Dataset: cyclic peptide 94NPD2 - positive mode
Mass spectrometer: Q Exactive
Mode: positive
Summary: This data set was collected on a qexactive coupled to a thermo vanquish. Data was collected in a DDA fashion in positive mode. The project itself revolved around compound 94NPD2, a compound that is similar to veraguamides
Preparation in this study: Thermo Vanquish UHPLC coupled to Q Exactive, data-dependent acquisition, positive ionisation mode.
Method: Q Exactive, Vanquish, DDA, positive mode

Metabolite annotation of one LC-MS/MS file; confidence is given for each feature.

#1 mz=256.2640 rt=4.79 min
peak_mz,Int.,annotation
256.2636,100,C16H34NO+ precursor
95.0857,45,C7H11+
95.0161,40,
239.2372,38,C16H31O+
240.2688,29,
57.0704,25,C4H9+
71.0859,23,C5H11+
81.0702,21,C6H9+
169.1589,20,C11H21O+
85.1014,20,C6H13+
109.1014,18,C8H13+
83.0858,16,C6H11+
69.0703,15,C5H9+
167.0557,10,
97.1014,10,C7H13+
67.0547,9,C5H7+
240.2410,8,
89.0599,7,
Ion C16H34NO+, likely [M+H]+ of C16H33NO; structure open. Estimated probability 0.92.

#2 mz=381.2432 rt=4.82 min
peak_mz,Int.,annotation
381.2440,100,C25H33O3+ precursor
171.1383,16,C10H19O2+
87.0443,6,C4H7O2+
363.2333,4,C25H31O2+
365.2490,3,
95.0160,2,
109.1014,2,C8H13+
95.0857,2,C7H11+
69.0704,1,C5H9+
67.0547,1,C5H7+
81.0702,1,C6H9+
59.0497,1,C3H7O+
364.2346,1,
57.0704,1,C4H9+
172.1417,1,
55.0549,1,C4H7+
69.0452,1,
59.0609,1,
Ion formula probably C25H33O3+. Estimated probability 0.51.

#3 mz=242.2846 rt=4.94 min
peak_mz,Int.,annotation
242.2846,100,C16H36N+ precursor
57.0705,34,C4H9+
71.0860,25,C5H11+
95.0161,15,
85.1014,12,C6H13+
95.0857,8,
171.0142,8,
83.0858,7,C6H11+
81.0702,7,
109.1014,6,
69.0703,5,C5H9+
97.1014,4,C7H13+
123.1170,3,
212.0874,3,
55.0549,3,C4H7+
67.0547,3,
130.1592,3,C8H20N+
107.0857,2,
The ion is C16H36N+. Likely class: Organonitrogen compounds. Estimated probability 1.00.
